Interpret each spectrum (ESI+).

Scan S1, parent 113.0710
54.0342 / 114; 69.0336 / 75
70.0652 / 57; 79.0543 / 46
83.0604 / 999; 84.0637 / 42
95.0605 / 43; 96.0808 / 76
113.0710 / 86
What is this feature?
Ion C5H9N2O+, likely [M+H]+ of C5H8N2O; structure open. RT = 599 s.
Peak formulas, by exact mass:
- 113.0710 C5H9N2O+ precursor
- 95.0605 C5H7N2+ (H2O lost)
- 83.0604 C4H7N2+ (CH2O lost)
- 70.0652 C4H8N+ (HNCO lost)
- 69.0336 C4H5O+ (CH4N2 lost)
- 54.0342 C3H4N+ (C2H5NO lost)
Ranked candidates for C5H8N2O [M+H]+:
- 2H-pyrimidin-1-ylmethanol, OCN1C=CC=NC1 (28%)
- other (72%)

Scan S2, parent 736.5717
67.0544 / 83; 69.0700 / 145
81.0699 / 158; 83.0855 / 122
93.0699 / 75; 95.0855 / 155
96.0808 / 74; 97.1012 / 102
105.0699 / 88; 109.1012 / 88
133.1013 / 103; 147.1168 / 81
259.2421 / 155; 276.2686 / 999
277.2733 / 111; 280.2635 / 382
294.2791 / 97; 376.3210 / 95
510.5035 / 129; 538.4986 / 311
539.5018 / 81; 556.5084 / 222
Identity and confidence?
Ion C43H78NO8+, likely [M+H]+ of C43H77NO8; structure open. RT = 596 s.
Peak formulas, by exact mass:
- 556.5084 C37H66NO2+ (C6H12O6 lost)
- 538.4986 C37H64NO+ (C6H14O7 lost)
- 510.5035 C36H64N+
- 376.3210 C24H42NO2+
- 294.2791 C19H36NO+
- 280.2635 C18H34NO+
- 276.2686 C19H34N+
- 259.2421 C19H31+
- 147.1168 C11H15+
- 133.1013 C10H13+
- 109.1012 C8H13+
- 105.0699 C8H9+
- 97.1012 C7H13+
- 96.0808 C6H10N+
- 95.0855 C7H11+
- 93.0699 C7H9+
- 83.0855 C6H11+
- 81.0699 C6H9+
- 69.0700 C5H9+
- 67.0544 C5H7+

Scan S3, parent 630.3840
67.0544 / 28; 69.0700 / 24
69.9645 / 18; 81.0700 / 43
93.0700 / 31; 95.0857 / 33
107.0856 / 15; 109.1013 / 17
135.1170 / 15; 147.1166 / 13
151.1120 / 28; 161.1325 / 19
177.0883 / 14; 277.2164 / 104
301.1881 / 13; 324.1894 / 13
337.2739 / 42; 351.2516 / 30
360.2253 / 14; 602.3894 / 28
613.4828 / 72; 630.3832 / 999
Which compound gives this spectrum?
Ion C31H53N5NaO7+, likely [M+Na]+ of C31H53N5O7; structure open. Likely class: Peptidomimetics. This ion alone may not settle the call. RT = 602 s.
Peak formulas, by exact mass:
- 630.3832 C31H53N5NaO7+ precursor
- 602.3894 C30H53N5NaO6+ (CO lost)
- 337.2739 C21H37O3+
- 324.1894 C14H27N3NaO4+
- 277.2164 C18H29O2+
- 177.0883 C9H14NaO2+
- 161.1325 C12H17+
- 151.1120 C10H15O+
- 147.1166 C11H15+
- 135.1170 C10H15+
- 109.1013 C8H13+
- 107.0856 C8H11+
- 95.0857 C7H11+
- 93.0700 C7H9+
- 81.0700 C6H9+
- 69.0700 C5H9+
- 67.0544 C5H7+

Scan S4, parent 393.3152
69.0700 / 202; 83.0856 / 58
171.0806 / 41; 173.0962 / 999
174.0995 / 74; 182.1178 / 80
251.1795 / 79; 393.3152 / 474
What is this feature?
The ion is C28H41O+. Likely class: Steroids and steroid derivatives. RT = 586 s.
Peak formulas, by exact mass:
- 393.3152 C28H41O+ precursor
- 251.1795 C19H23+ (C9H18O lost)
- 173.0962 C12H13O+
- 171.0806 C12H11O+
- 83.0856 C6H11+
- 69.0700 C5H9+

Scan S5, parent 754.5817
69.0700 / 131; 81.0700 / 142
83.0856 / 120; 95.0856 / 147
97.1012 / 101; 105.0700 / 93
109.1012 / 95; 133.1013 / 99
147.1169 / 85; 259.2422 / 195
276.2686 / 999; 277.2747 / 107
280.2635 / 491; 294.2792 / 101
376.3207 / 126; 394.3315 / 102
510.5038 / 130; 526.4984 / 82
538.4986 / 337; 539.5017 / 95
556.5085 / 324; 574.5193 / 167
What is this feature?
Ion C43H80NO9+, likely [M+H]+ of C43H79NO9; structure open. RT = 596 s.
Peak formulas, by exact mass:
- 574.5193 C37H68NO3+ (C6H12O6 lost)
- 556.5085 C37H66NO2+ (C6H14O7 lost)
- 526.4984 C36H64NO+
- 510.5038 C36H64N+
- 394.3315 C24H44NO3+
- 376.3207 C24H42NO2+
- 294.2792 C19H36NO+
- 280.2635 C18H34NO+
- 276.2686 C19H34N+
- 259.2422 C19H31+
- 147.1169 C11H15+
- 133.1013 C10H13+
- 109.1012 C8H13+
- 105.0700 C8H9+
- 97.1012 C7H13+
- 95.0856 C7H11+
- 83.0856 C6H11+
- 81.0700 C6H9+
- 69.0700 C5H9+

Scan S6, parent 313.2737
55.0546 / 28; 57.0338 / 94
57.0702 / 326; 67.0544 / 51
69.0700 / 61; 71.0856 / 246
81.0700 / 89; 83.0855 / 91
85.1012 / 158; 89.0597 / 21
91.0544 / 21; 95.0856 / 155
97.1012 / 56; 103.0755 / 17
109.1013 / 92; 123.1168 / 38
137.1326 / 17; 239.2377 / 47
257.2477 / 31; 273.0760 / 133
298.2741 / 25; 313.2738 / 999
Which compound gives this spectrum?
The ion is C19H37O3+. Likely class: Glycerolipids. RT = 603 s.
Peak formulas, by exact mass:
- 313.2738 C19H37O3+ precursor
- 257.2477 C16H33O2+ (C3H4O lost)
- 239.2377 C16H31O+ (C3H6O2 lost)
- 137.1326 C10H17+ (C9H20O3 lost)
- 123.1168 C9H15+ (C10H22O3 lost)
- 109.1013 C8H13+
- 103.0755 C5H11O2+
- 97.1012 C7H13+
- 95.0856 C7H11+
- 91.0544 C7H7+
- 85.1012 C6H13+
- 83.0855 C6H11+
- 81.0700 C6H9+
- 71.0856 C5H11+
- 69.0700 C5H9+
- 67.0544 C5H7+
- 57.0702 C4H9+
- 57.0338 C3H5O+
- 55.0546 C4H7+

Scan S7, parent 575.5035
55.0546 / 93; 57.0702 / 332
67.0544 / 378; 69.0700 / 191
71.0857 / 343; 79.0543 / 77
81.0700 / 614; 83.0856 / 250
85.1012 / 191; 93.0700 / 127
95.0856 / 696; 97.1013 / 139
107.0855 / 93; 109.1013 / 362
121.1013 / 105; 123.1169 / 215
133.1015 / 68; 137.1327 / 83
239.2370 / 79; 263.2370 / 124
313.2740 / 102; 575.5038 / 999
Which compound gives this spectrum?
The ion is C37H67O4+. Likely class: Glycerolipids. RT = 603 s.
Peak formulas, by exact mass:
- 575.5038 C37H67O4+ precursor
- 313.2740 C19H37O3+
- 263.2370 C18H31O+
- 239.2370 C16H31O+
- 137.1327 C10H17+
- 133.1015 C10H13+
- 123.1169 C9H15+
- 121.1013 C9H13+
- 109.1013 C8H13+
- 107.0855 C8H11+
- 97.1013 C7H13+
- 95.0856 C7H11+
- 93.0700 C7H9+
- 85.1012 C6H13+
- 83.0856 C6H11+
- 81.0700 C6H9+
- 79.0543 C6H7+
- 71.0857 C5H11+
- 69.0700 C5H9+
- 67.0544 C5H7+
- 57.0702 C4H9+
- 55.0546 C4H7+

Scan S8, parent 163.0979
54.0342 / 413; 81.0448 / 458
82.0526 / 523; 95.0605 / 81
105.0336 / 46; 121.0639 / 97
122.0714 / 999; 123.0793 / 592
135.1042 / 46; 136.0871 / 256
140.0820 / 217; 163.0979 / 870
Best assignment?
The ion is C8H11N4+. RT = 602 s.
Peak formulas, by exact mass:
- 163.0979 C8H11N4+ precursor
- 136.0871 C7H10N3+ (HCN lost)
- 123.0793 C6H9N3+•
- 122.0714 C6H8N3+ (C2H3N lost)
- 95.0605 C5H7N2+ (C3H4N2 lost)
- 81.0448 C4H5N2+ (C4H6N2 lost)
- 54.0342 C3H4N+ (C5H7N3 lost)

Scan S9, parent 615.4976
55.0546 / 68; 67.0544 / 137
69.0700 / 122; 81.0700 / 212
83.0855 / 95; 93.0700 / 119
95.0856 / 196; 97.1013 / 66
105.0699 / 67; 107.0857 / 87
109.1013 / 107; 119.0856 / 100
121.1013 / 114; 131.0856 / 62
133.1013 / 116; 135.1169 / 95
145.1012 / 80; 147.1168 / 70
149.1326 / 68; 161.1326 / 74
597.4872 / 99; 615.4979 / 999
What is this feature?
The ion is C39H67O5+. Likely class: Glycerolipids. RT = 591 s.
Peak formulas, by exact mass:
- 615.4979 C39H67O5+ precursor
- 597.4872 C39H65O4+ (H2O lost)
- 161.1326 C12H17+
- 149.1326 C11H17+
- 147.1168 C11H15+
- 145.1012 C11H13+
- 135.1169 C10H15+
- 133.1013 C10H13+
- 131.0856 C10H11+
- 121.1013 C9H13+
- 119.0856 C9H11+
- 109.1013 C8H13+
- 107.0857 C8H11+
- 105.0699 C8H9+
- 97.1013 C7H13+
- 95.0856 C7H11+
- 93.0700 C7H9+
- 83.0855 C6H11+
- 81.0700 C6H9+
- 69.0700 C5H9+
- 67.0544 C5H7+
- 55.0546 C4H7+

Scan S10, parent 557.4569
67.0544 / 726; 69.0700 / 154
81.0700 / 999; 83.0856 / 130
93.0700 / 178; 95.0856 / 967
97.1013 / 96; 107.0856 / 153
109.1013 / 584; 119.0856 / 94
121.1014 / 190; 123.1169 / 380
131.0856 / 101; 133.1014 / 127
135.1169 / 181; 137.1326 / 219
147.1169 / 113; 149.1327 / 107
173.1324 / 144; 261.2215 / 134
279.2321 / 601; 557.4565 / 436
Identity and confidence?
The ion is C36H61O4+. Likely class: Fatty Acyls. RT = 583 s.
Peak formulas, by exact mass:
- 557.4565 C36H61O4+ precursor
- 279.2321 C18H31O2+
- 261.2215 C18H29O+
- 173.1324 C13H17+
- 149.1327 C11H17+
- 147.1169 C11H15+
- 137.1326 C10H17+
- 135.1169 C10H15+
- 133.1014 C10H13+
- 131.0856 C10H11+
- 123.1169 C9H15+
- 121.1014 C9H13+
- 119.0856 C9H11+
- 109.1013 C8H13+
- 107.0856 C8H11+
- 97.1013 C7H13+
- 95.0856 C7H11+
- 93.0700 C7H9+
- 83.0856 C6H11+
- 81.0700 C6H9+
- 69.0700 C5H9+
- 67.0544 C5H7+

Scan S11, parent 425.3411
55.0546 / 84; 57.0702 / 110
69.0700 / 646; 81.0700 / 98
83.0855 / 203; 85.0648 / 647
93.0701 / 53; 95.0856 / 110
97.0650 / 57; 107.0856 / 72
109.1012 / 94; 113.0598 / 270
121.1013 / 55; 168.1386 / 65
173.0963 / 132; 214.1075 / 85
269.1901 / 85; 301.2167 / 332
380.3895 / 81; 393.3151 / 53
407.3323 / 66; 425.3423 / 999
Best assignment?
Ion C29H45O2+, likely [M+H]+ of C29H44O2; structure open. Likely class: Steroids and steroid derivatives. RT = 592 s.
Peak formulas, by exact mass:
- 425.3423 C29H45O2+ precursor
- 407.3323 C29H43O+ (H2O lost)
- 393.3151 C28H41O+ (CH4O lost)
- 301.2167 C20H29O2+ (C9H16 lost)
- 269.1901 C19H25O+ (C10H20O lost)
- 173.0963 C12H13O+
- 121.1013 C9H13+
- 113.0598 C6H9O2+
- 109.1012 C8H13+
- 107.0856 C8H11+
- 97.0650 C6H9O+
- 95.0856 C7H11+
- 93.0701 C7H9+
- 85.0648 C5H9O+
- 83.0855 C6H11+
- 81.0700 C6H9+
- 69.0700 C5H9+
- 57.0702 C4H9+
- 55.0546 C4H7+

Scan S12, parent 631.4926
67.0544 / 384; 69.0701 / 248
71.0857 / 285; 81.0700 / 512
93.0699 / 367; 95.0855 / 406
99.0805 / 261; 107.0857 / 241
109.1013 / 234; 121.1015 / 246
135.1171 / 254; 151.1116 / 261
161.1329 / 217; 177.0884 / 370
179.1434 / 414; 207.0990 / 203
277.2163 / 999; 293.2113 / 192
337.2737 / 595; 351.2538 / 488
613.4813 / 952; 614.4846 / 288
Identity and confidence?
Ion C39H67O6+, likely [M+H]+ of C39H66O6; structure open. Likely class: Glycerolipids. RT = 599 s.
Peak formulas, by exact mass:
- 613.4813 C39H65O5+ (H2O lost)
- 351.2538 C21H35O4+
- 337.2737 C21H37O3+
- 293.2113 C18H29O3+
- 277.2163 C18H29O2+
- 179.1434 C12H19O+
- 161.1329 C12H17+
- 151.1116 C10H15O+
- 135.1171 C10H15+
- 121.1015 C9H13+
- 109.1013 C8H13+
- 107.0857 C8H11+
- 99.0805 C6H11O+
- 95.0855 C7H11+
- 93.0699 C7H9+
- 81.0700 C6H9+
- 71.0857 C5H11+
- 69.0701 C5H9+
- 67.0544 C5H7+

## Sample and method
Organism: Alternaria
Acquired on: Q Exactive
Material: fungal culture extract
Extract: ethyl acetate
Method: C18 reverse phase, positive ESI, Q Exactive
Time: 3 weeks
Study: Chemical and Genetic Fungal Diversity
MassIVE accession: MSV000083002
